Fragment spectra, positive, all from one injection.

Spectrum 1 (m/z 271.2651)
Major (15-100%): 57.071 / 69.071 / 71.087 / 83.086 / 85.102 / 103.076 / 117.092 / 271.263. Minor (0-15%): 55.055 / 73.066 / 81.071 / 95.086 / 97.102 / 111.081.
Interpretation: C17H35O2+; most likely C17H34O2 as [M+H]+. No structure assigned. Retention 4348 s.
Fragment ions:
271.263 precursor
117.092 C6H13O2+ (loss of C11H22)
111.081 C7H11O+ (loss of C10H24O)
103.076 C5H11O2+ (loss of C12H24)
97.102 C7H13+ (loss of C10H22O2)
95.086 C7H11+ (loss of C10H24O2)
85.102 C6H13+ (loss of C11H22O2)
83.086 C6H11+ (loss of C11H24O2)
81.071 C6H9+ (loss of C11H26O2)
73.066 C4H9O+ (loss of C13H26O)
71.087 C5H11+
69.071 C5H9+
57.071 C4H9+
55.055 C4H7+
Chance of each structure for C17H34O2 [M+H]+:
Methyl hexadecanoate, CCCCCCCCCCCCCCCC(=O)OC 0.38
not listed 0.62

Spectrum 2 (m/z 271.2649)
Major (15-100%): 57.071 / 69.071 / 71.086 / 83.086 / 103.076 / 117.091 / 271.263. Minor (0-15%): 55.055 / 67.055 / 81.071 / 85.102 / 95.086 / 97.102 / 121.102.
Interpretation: C17H35O2+; most likely C17H34O2 as [M+H]+. No structure assigned. Likely class: Fatty Acyls. Retention 4336 s.
Fragment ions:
271.263 precursor
121.102 C9H13+ (loss of C8H22O2)
117.091 C6H13O2+ (loss of C11H22)
103.076 C5H11O2+ (loss of C12H24)
97.102 C7H13+ (loss of C10H22O2)
95.086 C7H11+ (loss of C10H24O2)
85.102 C6H13+ (loss of C11H22O2)
83.086 C6H11+ (loss of C11H24O2)
81.071 C6H9+ (loss of C11H26O2)
71.086 C5H11+
69.071 C5H9+
67.055 C5H7+
57.071 C4H9+
55.055 C4H7+
Chance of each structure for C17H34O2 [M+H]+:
Methyl hexadecanoate, CCCCCCCCCCCCCCCC(=O)OC 0.38
not listed 0.62

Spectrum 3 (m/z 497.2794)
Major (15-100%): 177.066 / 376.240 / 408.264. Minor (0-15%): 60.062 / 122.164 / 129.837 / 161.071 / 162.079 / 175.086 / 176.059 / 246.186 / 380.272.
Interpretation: No confident match or formula. Retention 4347 s.

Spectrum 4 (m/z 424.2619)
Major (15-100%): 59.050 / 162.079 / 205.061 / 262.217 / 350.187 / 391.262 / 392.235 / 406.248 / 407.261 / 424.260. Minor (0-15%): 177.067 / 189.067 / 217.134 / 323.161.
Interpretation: Composition C25H34N3O3+; not identified further. Retention 4337 s.
Fragment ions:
424.260 precursor
406.248 C25H32N3O2+ (loss of H2O)
392.235 C24H30N3O2+ (loss of CH4O)
350.187 C21H24N3O2+ (loss of C4H10O)
262.217 C17H28NO+ (loss of C8H6N2O2)
217.134 C13H17N2O+
205.061 C10H9N2O3+
189.067 C10H9N2O2+
177.067 C9H9N2O2+
162.079 C9H10N2O+•
59.050 C3H7O+

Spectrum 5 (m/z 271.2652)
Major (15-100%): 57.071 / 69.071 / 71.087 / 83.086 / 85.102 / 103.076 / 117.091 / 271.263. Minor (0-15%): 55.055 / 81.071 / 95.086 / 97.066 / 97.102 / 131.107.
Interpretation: C17H35O2+; most likely C17H34O2 as [M+H]+. No structure assigned. Likely class: Fatty Acyls. Retention 4353 s.
Fragment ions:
271.263 precursor
131.107 C7H15O2+ (loss of C10H20)
117.091 C6H13O2+ (loss of C11H22)
103.076 C5H11O2+ (loss of C12H24)
97.102 C7H13+ (loss of C10H22O2)
97.066 C6H9O+ (loss of C11H26O)
95.086 C7H11+ (loss of C10H24O2)
85.102 C6H13+ (loss of C11H22O2)
83.086 C6H11+ (loss of C11H24O2)
81.071 C6H9+ (loss of C11H26O2)
71.087 C5H11+
69.071 C5H9+
57.071 C4H9+
55.055 C4H7+
Chance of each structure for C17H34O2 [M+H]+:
Methyl hexadecanoate, CCCCCCCCCCCCCCCC(=O)OC 0.38
not listed 0.62

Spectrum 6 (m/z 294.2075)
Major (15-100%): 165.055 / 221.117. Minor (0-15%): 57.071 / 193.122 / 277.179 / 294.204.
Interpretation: Composition C17H28NO3+; not identified further. Retention 4337 s.
Fragment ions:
294.204 precursor
277.179 C17H25O3+ (loss of NH3)
221.117 C13H17O3+ (loss of C4H11N)
193.122 C12H17O2+ (loss of C5H11NO)
165.055 C9H9O3+ (loss of C8H19N)
57.071 C4H9+

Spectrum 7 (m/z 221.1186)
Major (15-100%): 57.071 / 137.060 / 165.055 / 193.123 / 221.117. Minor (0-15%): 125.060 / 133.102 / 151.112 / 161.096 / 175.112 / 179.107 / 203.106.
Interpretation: Composition C13H17O3+; not identified further. Retention 4338 s.
Fragment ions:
221.117 precursor
203.106 C13H15O2+ (loss of H2O)
193.123 C12H17O2+ (loss of CO)
179.107 C11H15O2+ (loss of C2H2O)
175.112 C12H15O+ (loss of CH2O2)
165.055 C9H9O3+ (loss of C4H8)
161.096 C11H13O+ (loss of C2H4O2)
151.112 C10H15O+ (loss of C3H2O2)
137.060 C8H9O2+ (loss of C5H8O)
133.102 C10H13+ (loss of C3H4O3)
125.060 C7H9O2+ (loss of C6H8O)
57.071 C4H9+ (loss of C9H8O3)

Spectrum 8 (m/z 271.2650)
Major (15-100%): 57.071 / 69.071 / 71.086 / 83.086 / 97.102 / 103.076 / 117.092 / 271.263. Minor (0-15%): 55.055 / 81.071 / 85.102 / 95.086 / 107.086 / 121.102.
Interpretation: C17H35O2+; most likely C17H34O2 as [M+H]+. No structure assigned. Retention 4347 s.
Fragment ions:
271.263 precursor
121.102 C9H13+ (loss of C8H22O2)
117.092 C6H13O2+ (loss of C11H22)
107.086 C8H11+ (loss of C9H24O2)
103.076 C5H11O2+ (loss of C12H24)
97.102 C7H13+ (loss of C10H22O2)
95.086 C7H11+ (loss of C10H24O2)
85.102 C6H13+ (loss of C11H22O2)
83.086 C6H11+ (loss of C11H24O2)
71.086 C5H11+
69.071 C5H9+
57.071 C4H9+
55.055 C4H7+
Chance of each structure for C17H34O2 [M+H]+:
Methyl hexadecanoate, CCCCCCCCCCCCCCCC(=O)OC 0.38
not listed 0.62

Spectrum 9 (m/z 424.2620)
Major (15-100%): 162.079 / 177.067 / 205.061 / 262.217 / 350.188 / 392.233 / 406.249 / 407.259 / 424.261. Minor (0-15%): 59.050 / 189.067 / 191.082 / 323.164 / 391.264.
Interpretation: Composition C25H34N3O3+; not identified further. Retention 4338 s.
Fragment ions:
424.261 precursor
407.259 C25H33N3O2+•
406.249 C25H32N3O2+ (loss of H2O)
392.233 C24H30N3O2+ (loss of CH4O)
350.188 C21H24N3O2+ (loss of C4H10O)
323.164 C21H23O3+ (loss of C4H11N3)
262.217 C17H28NO+ (loss of C8H6N2O2)
205.061 C10H9N2O3+
191.082 C10H11N2O2+
189.067 C10H9N2O2+
177.067 C9H9N2O2+
162.079 C9H10N2O+•
59.050 C3H7O+

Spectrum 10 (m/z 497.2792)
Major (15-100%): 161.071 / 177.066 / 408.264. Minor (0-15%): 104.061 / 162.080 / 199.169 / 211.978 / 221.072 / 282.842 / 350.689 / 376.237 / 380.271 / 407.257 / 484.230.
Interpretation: Unassigned. Retention 4341 s.

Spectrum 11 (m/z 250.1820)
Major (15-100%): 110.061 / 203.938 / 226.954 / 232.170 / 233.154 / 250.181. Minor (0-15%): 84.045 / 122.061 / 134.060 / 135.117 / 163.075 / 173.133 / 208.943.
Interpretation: C15H24NO2+; most likely C15H23NO2 as [M+H]+. No structure assigned. Retention 4349 s.
Fragment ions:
250.181 precursor
233.154 C15H21O2+ (loss of NH3)
232.170 C15H22NO+ (loss of H2O)
173.133 C13H17+ (loss of C2H7NO2)
163.075 C10H11O2+ (loss of C5H13N)
135.117 C10H15+ (loss of C5H9NO2)
134.060 C8H8NO+ (loss of C7H16O)
122.061 C7H8NO+ (loss of C8H16O)
110.061 C6H8NO+ (loss of C9H16O)
84.045 C4H6NO+ (loss of C11H18O)
Chance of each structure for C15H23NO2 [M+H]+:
N,O-Desmethyltramadol, CN(C)CC1CCCCC1(O)c1cccc(O)c1 0.30
CCCC1CCCC(C(O)c2cccc(O)c2)N1 0.08
Nupharolutine, CC1CCC(c2ccoc2)N2CC(C)(O)CCC12 0.07
CC1CC(O)C2C(C)CCC(c3ccoc3)N2C1 0.06
N-Desmethyltramadol, CNCC1CCCCC1(O)c1cccc(OC)c1 0.05
not listed 0.44

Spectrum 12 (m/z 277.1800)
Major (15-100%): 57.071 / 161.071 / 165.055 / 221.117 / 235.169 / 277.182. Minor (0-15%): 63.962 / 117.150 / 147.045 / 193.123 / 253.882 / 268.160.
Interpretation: C17H25O3+; most likely C17H24O3 as [M+H]+. No structure assigned. Retention 4346 s.
Fragment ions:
277.182 precursor
235.169 C15H23O2+ (loss of C2H2O)
221.117 C13H17O3+ (loss of C4H8)
193.123 C12H17O2+ (loss of C5H8O)
165.055 C9H9O3+ (loss of C8H16)
147.045 C9H7O2+ (loss of C8H18O)
57.071 C4H9+
Chance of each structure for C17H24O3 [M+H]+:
1-(3,5-ditert-butyl-4-hydroxyphenyl)propane-1,2-dione, CC(=O)C(=O)c1cc(C(C)(C)C)c(O)c(C(C)(C)C)c1 0.09
CC(C)(C)C1=CC(=CC(=O)CO)C=C(C(C)(C)C)C1=O 0.03
not listed 0.88

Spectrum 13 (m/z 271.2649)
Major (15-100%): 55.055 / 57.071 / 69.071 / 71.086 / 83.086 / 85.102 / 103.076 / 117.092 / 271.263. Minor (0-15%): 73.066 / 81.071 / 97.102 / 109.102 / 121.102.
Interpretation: C17H35O2+; most likely C17H34O2 as [M+H]+. No structure assigned. Likely class: Fatty Acyls. Retention 4345 s.
Fragment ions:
271.263 precursor
121.102 C9H13+ (loss of C8H22O2)
117.092 C6H13O2+ (loss of C11H22)
109.102 C8H13+ (loss of C9H22O2)
103.076 C5H11O2+ (loss of C12H24)
97.102 C7H13+ (loss of C10H22O2)
85.102 C6H13+ (loss of C11H22O2)
83.086 C6H11+ (loss of C11H24O2)
81.071 C6H9+ (loss of C11H26O2)
73.066 C4H9O+ (loss of C13H26O)
71.086 C5H11+
69.071 C5H9+
57.071 C4H9+
55.055 C4H7+
Chance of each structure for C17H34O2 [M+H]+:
Methyl hexadecanoate, CCCCCCCCCCCCCCCC(=O)OC 0.38
not listed 0.62

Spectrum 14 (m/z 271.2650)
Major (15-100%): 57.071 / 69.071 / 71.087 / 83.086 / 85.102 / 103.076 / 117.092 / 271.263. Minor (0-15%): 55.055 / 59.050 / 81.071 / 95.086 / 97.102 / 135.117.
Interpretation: C17H35O2+; most likely C17H34O2 as [M+H]+. No structure assigned. Retention 4340 s.
Fragment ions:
271.263 precursor
135.117 C10H15+ (loss of C7H20O2)
117.092 C6H13O2+ (loss of C11H22)
103.076 C5H11O2+ (loss of C12H24)
97.102 C7H13+ (loss of C10H22O2)
95.086 C7H11+ (loss of C10H24O2)
85.102 C6H13+ (loss of C11H22O2)
83.086 C6H11+ (loss of C11H24O2)
81.071 C6H9+ (loss of C11H26O2)
71.087 C5H11+
69.071 C5H9+
59.050 C3H7O+
57.071 C4H9+
55.055 C4H7+
Chance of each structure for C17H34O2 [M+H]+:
Methyl hexadecanoate, CCCCCCCCCCCCCCCC(=O)OC 0.38
not listed 0.62

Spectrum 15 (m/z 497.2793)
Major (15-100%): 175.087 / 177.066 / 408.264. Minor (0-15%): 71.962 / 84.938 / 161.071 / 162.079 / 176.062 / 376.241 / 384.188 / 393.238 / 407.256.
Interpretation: Unknown. Retention 4338 s.

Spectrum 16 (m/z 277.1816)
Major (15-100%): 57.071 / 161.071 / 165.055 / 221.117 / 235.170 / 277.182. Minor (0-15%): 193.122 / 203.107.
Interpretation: C17H25O3+; most likely C17H24O3 as [M+H]+. No structure assigned. Retention 4344 s.
Fragment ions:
277.182 precursor
235.170 C15H23O2+ (loss of C2H2O)
221.117 C13H17O3+ (loss of C4H8)
203.107 C13H15O2+ (loss of C4H10O)
193.122 C12H17O2+ (loss of C5H8O)
165.055 C9H9O3+ (loss of C8H16)
57.071 C4H9+
Chance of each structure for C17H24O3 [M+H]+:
1-(3,5-ditert-butyl-4-hydroxyphenyl)propane-1,2-dione, CC(=O)C(=O)c1cc(C(C)(C)C)c(O)c(C(C)(C)C)c1 0.10
CC(C)(C)C1=CC(=CC(=O)CO)C=C(C(C)(C)C)C1=O 0.03
not listed 0.87

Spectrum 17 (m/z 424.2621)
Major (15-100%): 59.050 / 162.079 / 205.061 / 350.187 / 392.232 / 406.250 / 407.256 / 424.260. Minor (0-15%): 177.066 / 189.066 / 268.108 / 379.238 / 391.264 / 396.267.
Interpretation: C25H34N3O3+; most likely C25H33N3O3 as [M+H]+. No structure assigned. Retention 4344 s.
Fragment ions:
424.260 precursor
407.256 C25H33N3O2+•
406.250 C25H32N3O2+ (loss of H2O)
396.267 C24H34N3O2+ (loss of CO)
392.232 C24H30N3O2+ (loss of CH4O)
379.238 C24H31N2O2+ (loss of CH3NO)
350.187 C21H24N3O2+ (loss of C4H10O)
268.108 C15H14N3O2+ (loss of C10H20O)
205.061 C10H9N2O3+
189.066 C10H9N2O2+
177.066 C9H9N2O2+
162.079 C9H10N2O+•
59.050 C3H7O+

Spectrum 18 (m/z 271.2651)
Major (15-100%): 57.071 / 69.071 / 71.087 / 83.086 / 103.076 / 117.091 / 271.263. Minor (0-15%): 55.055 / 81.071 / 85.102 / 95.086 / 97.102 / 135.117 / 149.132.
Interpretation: C17H35O2+; most likely C17H34O2 as [M+H]+. No structure assigned. Retention 4351 s.
Fragment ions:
271.263 precursor
149.132 C11H17+ (loss of C6H18O2)
135.117 C10H15+ (loss of C7H20O2)
117.091 C6H13O2+ (loss of C11H22)
103.076 C5H11O2+ (loss of C12H24)
97.102 C7H13+ (loss of C10H22O2)
95.086 C7H11+ (loss of C10H24O2)
85.102 C6H13+ (loss of C11H22O2)
83.086 C6H11+ (loss of C11H24O2)
81.071 C6H9+ (loss of C11H26O2)
71.087 C5H11+
69.071 C5H9+
57.071 C4H9+
Chance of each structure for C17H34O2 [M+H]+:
Methyl hexadecanoate, CCCCCCCCCCCCCCCC(=O)OC 0.37
not listed 0.63

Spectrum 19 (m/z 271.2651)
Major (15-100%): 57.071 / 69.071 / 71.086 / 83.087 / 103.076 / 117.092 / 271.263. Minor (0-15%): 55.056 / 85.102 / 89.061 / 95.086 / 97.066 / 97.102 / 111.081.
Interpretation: C17H35O2+; most likely C17H34O2 as [M+H]+. No structure assigned. Retention 4350 s.
Fragment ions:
271.263 precursor
117.092 C6H13O2+ (loss of C11H22)
111.081 C7H11O+ (loss of C10H24O)
103.076 C5H11O2+ (loss of C12H24)
97.102 C7H13+ (loss of C10H22O2)
95.086 C7H11+ (loss of C10H24O2)
85.102 C6H13+ (loss of C11H22O2)
83.087 C6H11+ (loss of C11H24O2)
71.086 C5H11+
69.071 C5H9+
57.071 C4H9+
Chance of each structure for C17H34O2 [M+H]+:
Methyl hexadecanoate, CCCCCCCCCCCCCCCC(=O)OC 0.37
not listed 0.63

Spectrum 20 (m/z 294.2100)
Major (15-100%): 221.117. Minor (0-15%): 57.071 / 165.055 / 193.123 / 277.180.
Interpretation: C17H28NO3+; most likely C17H24O3 as [M+NH4]+. No structure assigned. Retention 4340 s.
Fragment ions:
277.180 C17H25O3+ (loss of NH3)
221.117 C13H17O3+ (loss of C4H11N)
193.123 C12H17O2+ (loss of C5H11NO)
165.055 C9H9O3+ (loss of C8H19N)

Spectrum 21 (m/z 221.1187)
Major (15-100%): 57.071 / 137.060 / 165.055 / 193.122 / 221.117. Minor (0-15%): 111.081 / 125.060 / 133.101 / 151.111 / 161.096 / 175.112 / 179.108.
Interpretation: Composition C13H17O3+; not identified further. Retention 4339 s.
Fragment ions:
221.117 precursor
193.122 C12H17O2+ (loss of CO)
179.108 C11H15O2+ (loss of C2H2O)
175.112 C12H15O+ (loss of CH2O2)
165.055 C9H9O3+ (loss of C4H8)
161.096 C11H13O+ (loss of C2H4O2)
151.111 C10H15O+ (loss of C3H2O2)
137.060 C8H9O2+ (loss of C5H8O)
133.101 C10H13+ (loss of C3H4O3)
125.060 C7H9O2+ (loss of C6H8O)
111.081 C7H11O+ (loss of C6H6O2)
57.071 C4H9+ (loss of C9H8O3)

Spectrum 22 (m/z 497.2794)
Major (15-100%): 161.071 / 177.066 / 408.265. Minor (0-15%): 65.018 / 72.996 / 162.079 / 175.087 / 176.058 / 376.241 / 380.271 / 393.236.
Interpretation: No annotation. Retention 4346 s.

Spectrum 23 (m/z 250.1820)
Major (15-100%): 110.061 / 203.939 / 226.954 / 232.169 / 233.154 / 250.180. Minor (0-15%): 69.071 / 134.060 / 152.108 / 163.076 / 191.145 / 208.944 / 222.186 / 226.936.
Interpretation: Composition C15H24NO2+; not identified further. Retention 4352 s.
Fragment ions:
250.180 precursor
233.154 C15H21O2+ (loss of NH3)
232.169 C15H22NO+ (loss of H2O)
222.186 C14H24NO+ (loss of CO)
163.076 C10H11O2+ (loss of C5H13N)
152.108 C9H14NO+ (loss of C6H10O)
134.060 C8H8NO+ (loss of C7H16O)
110.061 C6H8NO+ (loss of C9H16O)
69.071 C5H9+ (loss of C10H15NO2)

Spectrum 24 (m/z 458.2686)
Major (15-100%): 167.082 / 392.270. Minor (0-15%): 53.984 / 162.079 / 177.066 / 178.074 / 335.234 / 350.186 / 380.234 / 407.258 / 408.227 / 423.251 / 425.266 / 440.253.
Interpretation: Unknown. Retention 4350 s.

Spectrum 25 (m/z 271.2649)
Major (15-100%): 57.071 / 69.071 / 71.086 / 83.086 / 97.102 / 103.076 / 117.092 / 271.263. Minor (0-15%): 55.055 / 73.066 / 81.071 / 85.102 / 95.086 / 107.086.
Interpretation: C17H35O2+; most likely C17H34O2 as [M+H]+. No structure assigned. Likely class: Fatty Acyls. Retention 4342 s.
Fragment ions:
271.263 precursor
117.092 C6H13O2+ (loss of C11H22)
107.086 C8H11+ (loss of C9H24O2)
103.076 C5H11O2+ (loss of C12H24)
97.102 C7H13+ (loss of C10H22O2)
95.086 C7H11+ (loss of C10H24O2)
85.102 C6H13+ (loss of C11H22O2)
83.086 C6H11+ (loss of C11H24O2)
81.071 C6H9+ (loss of C11H26O2)
73.066 C4H9O+ (loss of C13H26O)
71.086 C5H11+
69.071 C5H9+
57.071 C4H9+
55.055 C4H7+
Chance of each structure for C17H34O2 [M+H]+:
Methyl hexadecanoate, CCCCCCCCCCCCCCCC(=O)OC 0.38
not listed 0.62

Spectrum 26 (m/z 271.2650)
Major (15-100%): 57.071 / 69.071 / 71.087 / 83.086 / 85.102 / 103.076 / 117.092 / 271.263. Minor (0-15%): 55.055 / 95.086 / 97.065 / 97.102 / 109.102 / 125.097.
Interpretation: C17H35O2+; most likely C17H34O2 as [M+H]+. No structure assigned. Retention 4338 s.
Fragment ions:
271.263 precursor
125.097 C8H13O+ (loss of C9H22O)
117.092 C6H13O2+ (loss of C11H22)
109.102 C8H13+ (loss of C9H22O2)
103.076 C5H11O2+ (loss of C12H24)
97.102 C7H13+ (loss of C10H22O2)
97.065 C6H9O+ (loss of C11H26O)
95.086 C7H11+ (loss of C10H24O2)
85.102 C6H13+ (loss of C11H22O2)
83.086 C6H11+ (loss of C11H24O2)
71.087 C5H11+
69.071 C5H9+
57.071 C4H9+
55.055 C4H7+
Chance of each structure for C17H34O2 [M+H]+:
Methyl hexadecanoate, CCCCCCCCCCCCCCCC(=O)OC 0.37
not listed 0.63

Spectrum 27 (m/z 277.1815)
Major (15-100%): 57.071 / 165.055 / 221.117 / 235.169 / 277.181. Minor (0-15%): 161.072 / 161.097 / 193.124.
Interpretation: C17H25O3+; most likely C17H24O3 as [M+H]+. No structure assigned. Retention 4342 s.
Fragment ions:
277.181 precursor
235.169 C15H23O2+ (loss of C2H2O)
221.117 C13H17O3+ (loss of C4H8)
193.124 C12H17O2+ (loss of C5H8O)
165.055 C9H9O3+ (loss of C8H16)
161.097 C11H13O+ (loss of C6H12O2)
57.071 C4H9+
Chance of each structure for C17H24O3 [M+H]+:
1-(3,5-ditert-butyl-4-hydroxyphenyl)propane-1,2-dione, CC(=O)C(=O)c1cc(C(C)(C)C)c(O)c(C(C)(C)C)c1 0.10
CC(C)(C)C1=CC(=CC(=O)CO)C=C(C(C)(C)C)C1=O 0.03
not listed 0.87

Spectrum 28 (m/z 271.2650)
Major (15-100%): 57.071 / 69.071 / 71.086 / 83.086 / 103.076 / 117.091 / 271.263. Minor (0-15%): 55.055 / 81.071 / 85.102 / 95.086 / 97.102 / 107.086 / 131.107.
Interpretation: C17H35O2+; most likely C17H34O2 as [M+H]+. No structure assigned. Likely class: Fatty Acyls. Retention 4339 s.
Fragment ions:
271.263 precursor
131.107 C7H15O2+ (loss of C10H20)
117.091 C6H13O2+ (loss of C11H22)
107.086 C8H11+ (loss of C9H24O2)
103.076 C5H11O2+ (loss of C12H24)
97.102 C7H13+ (loss of C10H22O2)
95.086 C7H11+ (loss of C10H24O2)
85.102 C6H13+ (loss of C11H22O2)
83.086 C6H11+ (loss of C11H24O2)
81.071 C6H9+ (loss of C11H26O2)
71.086 C5H11+
69.071 C5H9+
57.071 C4H9+
55.055 C4H7+
Chance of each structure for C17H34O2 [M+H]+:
Methyl hexadecanoate, CCCCCCCCCCCCCCCC(=O)OC 0.38
not listed 0.62

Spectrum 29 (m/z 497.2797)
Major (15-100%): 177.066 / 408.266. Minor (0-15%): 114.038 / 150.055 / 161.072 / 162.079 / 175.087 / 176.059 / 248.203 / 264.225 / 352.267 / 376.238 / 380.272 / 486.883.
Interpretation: Unassigned. Retention 4350 s.

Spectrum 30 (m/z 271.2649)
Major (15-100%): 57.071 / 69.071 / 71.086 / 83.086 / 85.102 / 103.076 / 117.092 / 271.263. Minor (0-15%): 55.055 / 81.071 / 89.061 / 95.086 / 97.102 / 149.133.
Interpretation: C17H35O2+; most likely C17H34O2 as [M+H]+. No structure assigned. Retention 4343 s.
Fragment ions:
271.263 precursor
149.133 C11H17+ (loss of C6H18O2)
117.092 C6H13O2+ (loss of C11H22)
103.076 C5H11O2+ (loss of C12H24)
97.102 C7H13+ (loss of C10H22O2)
95.086 C7H11+ (loss of C10H24O2)
85.102 C6H13+ (loss of C11H22O2)
83.086 C6H11+ (loss of C11H24O2)
81.071 C6H9+ (loss of C11H26O2)
71.086 C5H11+
69.071 C5H9+
57.071 C4H9+
55.055 C4H7+
Chance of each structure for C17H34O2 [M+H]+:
Methyl hexadecanoate, CCCCCCCCCCCCCCCC(=O)OC 0.38
not listed 0.62

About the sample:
Sample origin: Streptomyces coelicolor
Acquired on: Diones UltiMate 3000
Preparation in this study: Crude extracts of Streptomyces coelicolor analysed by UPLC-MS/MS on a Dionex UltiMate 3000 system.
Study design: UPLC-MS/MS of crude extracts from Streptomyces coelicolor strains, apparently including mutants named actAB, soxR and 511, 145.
Title: Streptomyces data August 2019
Keywords: Streptomyces
